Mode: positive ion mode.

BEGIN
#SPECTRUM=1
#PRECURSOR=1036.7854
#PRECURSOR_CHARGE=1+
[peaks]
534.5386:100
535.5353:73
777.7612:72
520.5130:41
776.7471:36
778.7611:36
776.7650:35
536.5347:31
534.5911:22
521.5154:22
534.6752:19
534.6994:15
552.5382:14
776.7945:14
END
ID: No annotation. Retention time: 13.7 min.

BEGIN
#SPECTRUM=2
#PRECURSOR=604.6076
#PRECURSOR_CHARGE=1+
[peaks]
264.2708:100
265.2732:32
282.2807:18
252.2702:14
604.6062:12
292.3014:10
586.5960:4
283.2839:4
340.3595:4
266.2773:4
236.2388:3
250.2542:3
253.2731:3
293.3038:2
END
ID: Cer 18:1;O2/22:0, C40H79NO3, [M+H-H2O]+; ceramide by its class-specific fragments. Retention time: 13.7 min.
Peaks:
- 252.2702: C17H34N+
- 264.2708: C18H34N+
- 282.2807: C18H36NO+
- 292.3014: C20H38N+
- 586.5960: C40H76NO+ loss of H2O
- 604.6062: precursor

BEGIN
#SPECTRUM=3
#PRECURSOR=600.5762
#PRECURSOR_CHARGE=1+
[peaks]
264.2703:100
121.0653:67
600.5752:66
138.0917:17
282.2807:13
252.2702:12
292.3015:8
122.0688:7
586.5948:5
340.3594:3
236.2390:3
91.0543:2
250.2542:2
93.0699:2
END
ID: Level 3: Cer 18:1;O2/22:2 | C40H75NO3 | [M+H-H2O]+. Retention time: 13.7 min.
Peaks:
- 121.0653: C8H9O+
- 138.0917: C8H12NO+
- 252.2702: C17H34N+
- 264.2703: C18H34N+
- 282.2807: C18H36NO+
- 292.3015: C20H38N+
- 600.5752: precursor

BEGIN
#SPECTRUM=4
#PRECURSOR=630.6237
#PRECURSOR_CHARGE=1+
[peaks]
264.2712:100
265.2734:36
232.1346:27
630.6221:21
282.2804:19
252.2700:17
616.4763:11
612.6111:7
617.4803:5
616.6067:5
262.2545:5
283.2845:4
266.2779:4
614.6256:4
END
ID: The ion is C42H80NO2+. Class: Sphingolipids. Confidence 1.00. Retention time: 13.7 min.
Peaks:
- 252.2700: C17H34N+
- 262.2545: C18H32N+
- 264.2712: C18H34N+
- 282.2804: C18H36NO+
- 612.6111: C42H78NO+ loss of H2O
- 616.6067: C41H78NO2+ loss of CH2
- 630.6221: precursor

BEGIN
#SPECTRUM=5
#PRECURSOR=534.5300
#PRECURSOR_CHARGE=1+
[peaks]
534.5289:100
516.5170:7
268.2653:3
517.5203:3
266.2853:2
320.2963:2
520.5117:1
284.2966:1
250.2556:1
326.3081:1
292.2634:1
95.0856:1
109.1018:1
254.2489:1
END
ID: The ion is C35H68NO2+. Confidence 0.95. Retention time: 13.8 min.
Peaks:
- 95.0856: C7H11+
- 109.1018: C8H13+
- 254.2489: C16H32NO+
- 266.2853: C18H36N+
- 268.2653: C17H34NO+
- 284.2966: C18H38NO+
- 292.2634: C19H34NO+
- 320.2963: C21H38NO+
- 326.3081: C20H40NO2+
- 516.5170: C35H66NO+ loss of H2O
- 520.5117: C34H66NO2+ loss of CH2
- 534.5289: precursor

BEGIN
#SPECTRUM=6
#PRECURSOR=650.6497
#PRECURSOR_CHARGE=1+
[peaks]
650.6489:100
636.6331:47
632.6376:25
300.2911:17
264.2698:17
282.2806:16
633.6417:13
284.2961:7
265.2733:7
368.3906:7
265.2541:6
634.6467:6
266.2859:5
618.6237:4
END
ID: Lipid: Cer 18:1;O2/24:0 (C42H83NO3, [M+H]+). Retention time: 13.8 min.
Peaks:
- 264.2698: C18H34N+
- 265.2541: C18H33O+
- 266.2859: C18H36N+
- 282.2806: C18H36NO+
- 284.2961: C18H38NO+
- 300.2911: C18H38NO2+
- 368.3906: C24H50NO+
- 618.6237: C41H80NO2+ loss of CH4O
- 632.6376: C42H82NO2+ loss of H2O
- 636.6331: C41H82NO3+ loss of CH2
- 650.6489: precursor

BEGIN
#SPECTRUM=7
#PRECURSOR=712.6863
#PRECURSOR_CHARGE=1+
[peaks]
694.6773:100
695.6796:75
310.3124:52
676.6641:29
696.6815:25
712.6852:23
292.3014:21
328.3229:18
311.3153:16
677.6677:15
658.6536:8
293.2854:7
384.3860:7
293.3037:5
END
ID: C44H90NO5+; most likely C44H89NO5 as [M+H]+. No structure assigned. Confidence 0.92. Retention time: 13.8 min.
Peaks:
- 292.3014: C20H38N+
- 293.2854: C20H37O+
- 310.3124: C20H40NO+
- 328.3229: C20H42NO2+
- 384.3860: C24H50NO2+
- 658.6536: C44H84NO2+ loss of 3 H2O
- 676.6641: C44H86NO3+ loss of 2 H2O
- 694.6773: C44H88NO4+ loss of H2O
- 712.6852: precursor

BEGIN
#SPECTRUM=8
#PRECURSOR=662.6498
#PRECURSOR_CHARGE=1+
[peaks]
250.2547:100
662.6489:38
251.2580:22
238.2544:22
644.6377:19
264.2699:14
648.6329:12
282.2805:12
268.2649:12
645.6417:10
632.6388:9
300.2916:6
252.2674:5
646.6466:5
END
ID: The ion is C43H84NO3+. Confidence 1.00. Retention time: 13.8 min.
Peaks:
- 238.2544: C16H32N+
- 250.2547: C17H32N+
- 264.2699: C18H34N+
- 268.2649: C17H34NO+
- 282.2805: C18H36NO+
- 300.2916: C18H38NO2+
- 632.6388: C42H82NO2+ loss of CH2O
- 644.6377: C43H82NO2+ loss of H2O
- 648.6329: C42H82NO3+ loss of CH2
- 662.6489: precursor

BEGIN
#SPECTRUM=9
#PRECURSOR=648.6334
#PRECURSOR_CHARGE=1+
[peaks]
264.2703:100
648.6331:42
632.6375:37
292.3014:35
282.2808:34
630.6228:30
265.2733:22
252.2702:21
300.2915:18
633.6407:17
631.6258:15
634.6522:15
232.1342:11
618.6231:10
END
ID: Lipid: Cer 42:2;O2 (C42H81NO3, [M+H]+). Retention time: 13.8 min.
Peaks:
- 252.2702: C17H34N+
- 264.2703: C18H34N+
- 282.2808: C18H36NO+
- 292.3014: C20H38N+
- 300.2915: C18H38NO2+
- 618.6231: C41H80NO2+ loss of CH2O
- 630.6228: C42H80NO2+ loss of H2O
- 648.6331: precursor

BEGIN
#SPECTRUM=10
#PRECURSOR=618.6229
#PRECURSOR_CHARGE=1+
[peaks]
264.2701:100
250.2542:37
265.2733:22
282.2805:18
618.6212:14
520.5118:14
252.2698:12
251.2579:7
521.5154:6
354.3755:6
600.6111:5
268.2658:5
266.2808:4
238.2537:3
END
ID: [M+H-H2O]+ of Cer 41:1;O2, C41H81NO3 (rule-based lipid annotation). Retention time: 13.9 min.
Peaks:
- 250.2542: C17H32N+
- 252.2698: C17H34N+
- 264.2701: C18H34N+
- 268.2658: C17H34NO+
- 282.2805: C18H36NO+
- 354.3755: C23H48NO+
- 520.5118: C34H66NO2+ loss of C7H14
- 600.6111: C41H78NO+ loss of H2O
- 618.6212: precursor

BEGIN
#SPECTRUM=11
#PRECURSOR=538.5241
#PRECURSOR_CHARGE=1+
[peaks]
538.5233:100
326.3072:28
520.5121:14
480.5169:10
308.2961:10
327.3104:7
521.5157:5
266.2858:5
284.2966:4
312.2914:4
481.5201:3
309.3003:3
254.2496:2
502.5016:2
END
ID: C34H68NO3+; most likely C34H69NO4 as [M+H-H2O]+. No structure assigned. Confidence 0.96. Retention time: 13.9 min.
Peaks:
- 254.2496: C16H32NO+
- 266.2858: C18H36N+
- 284.2966: C18H38NO+
- 308.2961: C20H38NO+
- 312.2914: C19H38NO2+
- 326.3072: C20H40NO2+
- 480.5169: C32H66NO+ loss of C2H2O2
- 502.5016: C34H64NO+ loss of 2 H2O
- 520.5121: C34H66NO2+ loss of H2O
- 538.5233: precursor

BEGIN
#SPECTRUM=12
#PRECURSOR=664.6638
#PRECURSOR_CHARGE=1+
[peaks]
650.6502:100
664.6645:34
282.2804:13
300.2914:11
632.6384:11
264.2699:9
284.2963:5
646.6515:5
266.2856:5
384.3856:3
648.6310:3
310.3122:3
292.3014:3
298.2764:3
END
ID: Tentative composition C43H86NO3+. Class: Sphingolipids. Confidence 0.83. Retention time: 13.9 min.
Peaks:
- 264.2699: C18H34N+
- 266.2856: C18H36N+
- 282.2804: C18H36NO+
- 284.2963: C18H38NO+
- 300.2914: C18H38NO2+
- 632.6384: C42H82NO2+ loss of CH4O
- 646.6515: C43H84NO2+ loss of H2O
- 650.6502: C42H84NO3+ loss of CH2
- 664.6645: precursor

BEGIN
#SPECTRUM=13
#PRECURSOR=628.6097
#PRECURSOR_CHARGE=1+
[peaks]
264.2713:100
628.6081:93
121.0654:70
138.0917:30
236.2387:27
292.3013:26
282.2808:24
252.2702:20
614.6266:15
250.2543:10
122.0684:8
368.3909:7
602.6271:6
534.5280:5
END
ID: Lipid: Cer 18:1;O2/24:2 (C42H79NO3, [M+H-H2O]+). Double-bond positions are not determined. Retention time: 13.9 min.
Peaks:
- 121.0654: C8H9O+
- 138.0917: C8H12NO+
- 236.2387: C16H30N+
- 250.2543: C17H32N+
- 252.2702: C17H34N+
- 264.2713: C18H34N+
- 282.2808: C18H36NO+
- 292.3013: C20H38N+
- 368.3909: C24H50NO+
- 534.5280: C35H68NO2+ loss of C7H10
- 628.6081: precursor

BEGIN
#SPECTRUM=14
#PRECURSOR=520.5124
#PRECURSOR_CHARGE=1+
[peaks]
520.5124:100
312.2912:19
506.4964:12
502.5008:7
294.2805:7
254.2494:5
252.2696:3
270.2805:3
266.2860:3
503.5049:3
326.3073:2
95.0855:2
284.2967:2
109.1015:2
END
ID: The ion is C34H66NO2+. Confidence 0.90. Retention time: 14.0 min.
Peaks:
- 95.0855: C7H11+
- 109.1015: C8H13+
- 252.2696: C17H34N+
- 254.2494: C16H32NO+
- 266.2860: C18H36N+
- 270.2805: C17H36NO+
- 284.2967: C18H38NO+
- 294.2805: C19H36NO+
- 312.2912: C19H38NO2+
- 326.3073: C20H40NO2+
- 502.5008: C34H64NO+ loss of H2O
- 506.4964: C33H64NO2+ loss of CH2
- 520.5124: precursor

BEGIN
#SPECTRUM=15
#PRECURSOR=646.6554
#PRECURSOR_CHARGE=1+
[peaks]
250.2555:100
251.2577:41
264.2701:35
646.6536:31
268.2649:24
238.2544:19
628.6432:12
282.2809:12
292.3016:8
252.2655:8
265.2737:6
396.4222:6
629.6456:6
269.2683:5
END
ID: Cer 43:1;O2, C43H85NO3, [M+H-H2O]+; ceramide by its class-specific fragments. Sum composition; the individual chains are not resolved. Retention time: 14.0 min.
Peaks:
- 238.2544: C16H32N+
- 250.2555: C17H32N+
- 264.2701: C18H34N+
- 268.2649: C17H34NO+
- 282.2809: C18H36NO+
- 292.3016: C20H38N+
- 396.4222: C26H54NO+
- 628.6432: C43H82NO+ loss of H2O
- 646.6536: precursor

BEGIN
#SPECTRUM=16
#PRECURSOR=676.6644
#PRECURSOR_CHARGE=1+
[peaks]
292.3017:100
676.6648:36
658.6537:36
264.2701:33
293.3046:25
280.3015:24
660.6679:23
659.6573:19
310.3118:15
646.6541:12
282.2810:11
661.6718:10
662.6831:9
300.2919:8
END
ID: Fragments are those of a ceramide. Mass fits Cer 44:2;O2, C44H85NO3, as [M+H]+. Retention time: 14.0 min.
Peaks:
- 264.2701: C18H34N+
- 280.3015: C19H38N+
- 282.2810: C18H36NO+
- 292.3017: C20H38N+
- 300.2919: C18H38NO2+
- 310.3118: C20H40NO+
- 646.6541: C43H84NO2+ loss of CH2O
- 658.6537: C44H84NO2+ loss of H2O
- 676.6648: precursor

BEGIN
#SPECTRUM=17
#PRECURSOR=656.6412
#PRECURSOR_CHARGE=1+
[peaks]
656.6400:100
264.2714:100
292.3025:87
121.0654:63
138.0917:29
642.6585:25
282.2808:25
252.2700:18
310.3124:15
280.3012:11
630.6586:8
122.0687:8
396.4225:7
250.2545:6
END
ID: Lipid: Cer 44:3;O2 (C44H83NO3, [M+H-H2O]+). Retention time: 14.1 min.
Peaks:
- 121.0654: C8H9O+
- 138.0917: C8H12NO+
- 250.2545: C17H32N+
- 252.2700: C17H34N+
- 280.3012: C19H38N+
- 282.2808: C18H36NO+
- 292.3025: C20H38N+
- 310.3124: C20H40NO+
- 396.4225: C26H54NO+
- 656.6400: precursor

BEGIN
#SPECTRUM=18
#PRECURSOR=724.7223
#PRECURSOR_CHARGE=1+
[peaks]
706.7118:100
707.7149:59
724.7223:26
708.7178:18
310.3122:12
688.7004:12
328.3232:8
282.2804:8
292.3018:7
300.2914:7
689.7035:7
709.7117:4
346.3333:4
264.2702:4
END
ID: C46H94NO4+; most likely C46H93NO4 as [M+H]+. No structure assigned. Confidence 0.94. Retention time: 14.3 min.
Peaks:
- 264.2702: C18H34N+
- 282.2804: C18H36NO+
- 292.3018: C20H38N+
- 300.2914: C18H38NO2+
- 310.3122: C20H40NO+
- 328.3232: C20H42NO2+
- 346.3333: C20H44NO3+
- 688.7004: C46H90NO2+ loss of 2 H2O
- 706.7118: C46H92NO3+ loss of H2O
- 724.7223: precursor

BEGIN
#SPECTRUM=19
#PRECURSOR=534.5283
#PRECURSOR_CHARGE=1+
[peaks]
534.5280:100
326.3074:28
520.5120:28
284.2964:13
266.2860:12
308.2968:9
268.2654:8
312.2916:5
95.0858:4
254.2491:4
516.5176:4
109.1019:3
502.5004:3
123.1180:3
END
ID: The ion is C35H68NO2+. Confidence 0.95. Retention time: 14.3 min.
Peaks:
- 95.0858: C7H11+
- 109.1019: C8H13+
- 123.1180: C9H15+
- 254.2491: C16H32NO+
- 266.2860: C18H36N+
- 268.2654: C17H34NO+
- 284.2964: C18H38NO+
- 308.2968: C20H38NO+
- 312.2916: C19H38NO2+
- 326.3074: C20H40NO2+
- 502.5004: C34H64NO+ loss of CH4O
- 516.5176: C35H66NO+ loss of H2O
- 520.5120: C34H66NO2+ loss of CH2
- 534.5280: precursor

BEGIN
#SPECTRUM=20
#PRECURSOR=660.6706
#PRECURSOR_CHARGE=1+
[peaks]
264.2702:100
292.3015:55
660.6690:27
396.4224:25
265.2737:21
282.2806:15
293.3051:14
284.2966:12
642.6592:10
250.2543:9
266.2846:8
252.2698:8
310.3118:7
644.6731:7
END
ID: Level 3: Cer 44:1;O2 | C44H87NO3 | [M+H-H2O]+. Retention time: 14.3 min.
Peaks:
- 250.2543: C17H32N+
- 252.2698: C17H34N+
- 264.2702: C18H34N+
- 266.2846: C18H36N+
- 282.2806: C18H36NO+
- 284.2966: C18H38NO+
- 292.3015: C20H38N+
- 310.3118: C20H40NO+
- 396.4224: C26H54NO+
- 642.6592: C44H84NO+ loss of H2O
- 660.6690: precursor

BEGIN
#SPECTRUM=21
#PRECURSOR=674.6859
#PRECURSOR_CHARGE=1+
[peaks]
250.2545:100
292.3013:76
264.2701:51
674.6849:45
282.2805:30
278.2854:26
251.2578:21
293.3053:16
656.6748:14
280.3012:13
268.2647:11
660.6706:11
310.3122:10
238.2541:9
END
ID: Fragments are those of a ceramide. Mass fits Cer 45:1;O2, C45H89NO3, as [M+H-H2O]+. Retention time: 14.3 min.
Peaks:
- 238.2541: C16H32N+
- 250.2545: C17H32N+
- 264.2701: C18H34N+
- 268.2647: C17H34NO+
- 278.2854: C19H36N+
- 280.3012: C19H38N+
- 282.2805: C18H36NO+
- 292.3013: C20H38N+
- 310.3122: C20H40NO+
- 656.6748: C45H86NO+ loss of H2O
- 660.6706: C44H86NO2+ loss of CH2
- 674.6849: precursor

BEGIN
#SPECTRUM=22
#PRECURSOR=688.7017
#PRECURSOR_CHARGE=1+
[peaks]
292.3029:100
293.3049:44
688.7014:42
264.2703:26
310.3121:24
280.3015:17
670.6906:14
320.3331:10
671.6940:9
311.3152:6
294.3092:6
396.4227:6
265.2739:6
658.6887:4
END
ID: The ion is C46H90NO2+. Class: Sphingolipids. Confidence 0.99. Retention time: 14.4 min.
Peaks:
- 264.2703: C18H34N+
- 280.3015: C19H38N+
- 292.3029: C20H38N+
- 310.3121: C20H40NO+
- 320.3331: C22H42N+
- 396.4227: C26H54NO+
- 658.6887: C45H88NO+ loss of CH2O
- 670.6906: C46H88NO+ loss of H2O
- 688.7014: precursor

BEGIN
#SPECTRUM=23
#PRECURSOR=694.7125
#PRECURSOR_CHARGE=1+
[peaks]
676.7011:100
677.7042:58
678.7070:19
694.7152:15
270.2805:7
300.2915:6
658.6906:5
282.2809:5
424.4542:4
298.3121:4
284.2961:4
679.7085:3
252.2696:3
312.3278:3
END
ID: Lipid Cer 45:0;O2 (C45H91NO3, [M+H]+); chains and positions are not fixed. Confidence 0.92. Retention time: 14.4 min.
Peaks:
- 270.2805: C17H36NO+
- 282.2809: C18H36NO+
- 298.3121: C19H40NO+
- 300.2915: C18H38NO2+
- 424.4542: C28H58NO+
- 658.6906: C45H88NO+ loss of 2 H2O
- 676.7011: C45H90NO2+ loss of H2O
- 694.7152: precursor

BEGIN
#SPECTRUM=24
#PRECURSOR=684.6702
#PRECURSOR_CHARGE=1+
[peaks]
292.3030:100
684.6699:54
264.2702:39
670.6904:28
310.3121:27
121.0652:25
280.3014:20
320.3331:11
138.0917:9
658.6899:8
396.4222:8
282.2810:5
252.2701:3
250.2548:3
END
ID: Lipid: Cer 46:3;O2 (C46H87NO3, [M+H-H2O]+). Only the total of carbons and double bonds is known. Retention time: 14.4 min.
Peaks:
- 121.0652: C8H9O+
- 138.0917: C8H12NO+
- 264.2702: C18H34N+
- 280.3014: C19H38N+
- 282.2810: C18H36NO+
- 310.3121: C20H40NO+
- 320.3331: C22H42N+
- 396.4222: C26H54NO+
- 684.6699: precursor

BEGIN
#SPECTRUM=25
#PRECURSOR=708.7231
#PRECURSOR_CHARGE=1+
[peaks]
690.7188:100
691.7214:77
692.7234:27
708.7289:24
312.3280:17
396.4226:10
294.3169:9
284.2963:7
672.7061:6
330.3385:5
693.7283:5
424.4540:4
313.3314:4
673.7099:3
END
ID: C46H93NO3, seen as [M+H]+: Cer 46:0;O2. Sum composition; the individual chains are not resolved. Retention time: 14.5 min.
Peaks:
- 284.2963: C18H38NO+
- 294.3169: C20H40N+
- 312.3280: C20H42NO+
- 330.3385: C20H44NO2+
- 396.4226: C26H54NO+
- 424.4540: C28H58NO+
- 672.7061: C46H90NO+ loss of 2 H2O
- 690.7188: C46H92NO2+ loss of H2O
- 708.7289: precursor

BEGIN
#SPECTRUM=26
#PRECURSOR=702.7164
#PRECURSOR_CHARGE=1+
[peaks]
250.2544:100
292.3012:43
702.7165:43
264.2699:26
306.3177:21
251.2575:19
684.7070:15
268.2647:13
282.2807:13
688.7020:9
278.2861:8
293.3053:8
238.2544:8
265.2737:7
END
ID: The ion is C47H92NO2+. Confidence 0.95. Retention time: 14.6 min.
Peaks:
- 238.2544: C16H32N+
- 250.2544: C17H32N+
- 264.2699: C18H34N+
- 268.2647: C17H34NO+
- 278.2861: C19H36N+
- 282.2807: C18H36NO+
- 292.3012: C20H38N+
- 306.3177: C21H40N+
- 684.7070: C47H90NO+ loss of H2O
- 688.7020: C46H90NO2+ loss of CH2
- 702.7165: precursor

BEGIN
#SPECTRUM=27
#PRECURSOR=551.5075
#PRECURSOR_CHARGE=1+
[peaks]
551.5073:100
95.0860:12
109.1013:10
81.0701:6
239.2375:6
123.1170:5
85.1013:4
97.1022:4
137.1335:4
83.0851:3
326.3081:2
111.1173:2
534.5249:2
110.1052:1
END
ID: The ion is C35H67O4+. Confidence 0.99. Retention time: 14.7 min.
Peaks:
- 81.0701: C6H9+
- 83.0851: C6H11+
- 85.1013: C6H13+
- 95.0860: C7H11+
- 97.1022: C7H13+
- 109.1013: C8H13+
- 111.1173: C8H15+
- 123.1170: C9H15+
- 137.1335: C10H17+
- 239.2375: C16H31O+
- 551.5073: precursor

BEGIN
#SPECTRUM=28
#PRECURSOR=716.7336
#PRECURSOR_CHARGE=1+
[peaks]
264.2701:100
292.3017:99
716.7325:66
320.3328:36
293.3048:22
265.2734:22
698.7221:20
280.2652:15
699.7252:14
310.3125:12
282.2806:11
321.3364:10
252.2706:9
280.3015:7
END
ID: The ion is C48H94NO2+. Confidence 0.95. Retention time: 14.7 min.
Peaks:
- 252.2706: C17H34N+
- 264.2701: C18H34N+
- 280.2652: C18H34NO+
- 280.3015: C19H38N+
- 282.2806: C18H36NO+
- 292.3017: C20H38N+
- 310.3125: C20H40NO+
- 320.3328: C22H42N+
- 698.7221: C48H92NO+ loss of H2O
- 716.7325: precursor

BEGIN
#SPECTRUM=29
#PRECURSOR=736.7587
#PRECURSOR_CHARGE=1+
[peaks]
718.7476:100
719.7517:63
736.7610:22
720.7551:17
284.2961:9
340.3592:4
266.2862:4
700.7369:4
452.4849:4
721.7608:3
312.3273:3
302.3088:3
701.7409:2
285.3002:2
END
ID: C48H98NO3+; most likely C48H97NO3 as [M+H]+. No structure assigned. Confidence 0.99. Retention time: 14.8 min.
Peaks:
- 284.2961: C18H38NO+
- 340.3592: C22H46NO+
- 718.7476: C48H96NO2+ loss of H2O
- 736.7610: precursor

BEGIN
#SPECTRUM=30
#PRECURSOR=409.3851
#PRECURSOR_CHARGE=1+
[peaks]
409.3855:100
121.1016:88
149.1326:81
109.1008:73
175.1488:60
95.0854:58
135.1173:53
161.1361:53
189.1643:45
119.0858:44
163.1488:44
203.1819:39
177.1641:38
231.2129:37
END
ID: The ion is C30H49+. Confidence 0.97. Retention time: 14.9 min.
Peaks:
- 95.0854: C7H11+
- 109.1008: C8H13+
- 119.0858: C9H11+
- 121.1016: C9H13+
- 135.1173: C10H15+
- 149.1326: C11H17+
- 163.1488: C12H19+
- 175.1488: C13H19+
- 177.1641: C13H21+
- 189.1643: C14H21+
- 231.2129: C17H27+
- 409.3855: precursor

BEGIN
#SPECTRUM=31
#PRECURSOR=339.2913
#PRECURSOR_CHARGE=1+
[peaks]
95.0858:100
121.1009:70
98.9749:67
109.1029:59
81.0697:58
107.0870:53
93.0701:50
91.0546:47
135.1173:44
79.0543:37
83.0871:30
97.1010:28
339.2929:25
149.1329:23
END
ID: The ion is C21H39O3+. Confidence 0.95. Retention time: 14.9 min.
Peaks:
- 79.0543: C6H7+
- 81.0697: C6H9+
- 91.0546: C7H7+
- 93.0701: C7H9+
- 95.0858: C7H11+
- 97.1010: C7H13+
- 107.0870: C8H11+
- 121.1009: C9H13+
- 135.1173: C10H15+
- 149.1329: C11H17+
- 339.2929: precursor

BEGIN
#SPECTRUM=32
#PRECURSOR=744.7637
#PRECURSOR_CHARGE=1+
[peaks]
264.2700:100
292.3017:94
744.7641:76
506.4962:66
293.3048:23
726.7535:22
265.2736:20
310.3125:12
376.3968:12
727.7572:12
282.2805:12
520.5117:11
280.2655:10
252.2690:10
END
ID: The ion is C50H98NO2+. Confidence 0.98. Retention time: 15.1 min.
Peaks:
- 252.2690: C17H34N+
- 264.2700: C18H34N+
- 280.2655: C18H34NO+
- 282.2805: C18H36NO+
- 292.3017: C20H38N+
- 310.3125: C20H40NO+
- 376.3968: C26H50N+
- 506.4962: C33H64NO2+
- 520.5117: C34H66NO2+
- 726.7535: C50H96NO+ loss of H2O
- 744.7641: precursor

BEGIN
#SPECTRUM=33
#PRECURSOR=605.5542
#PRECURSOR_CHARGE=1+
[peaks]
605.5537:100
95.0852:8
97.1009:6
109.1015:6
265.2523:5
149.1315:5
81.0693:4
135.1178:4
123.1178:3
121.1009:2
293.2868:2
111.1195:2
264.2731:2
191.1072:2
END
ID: The ion is C39H73O4+. Confidence 1.00. Retention time: 15.2 min.
Peaks:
- 81.0693: C6H9+
- 95.0852: C7H11+
- 97.1009: C7H13+
- 109.1015: C8H13+
- 121.1009: C9H13+
- 123.1178: C9H15+
- 135.1178: C10H15+
- 191.1072: C12H15O2+
- 265.2523: C18H33O+
- 293.2868: C20H37O+
- 605.5537: precursor
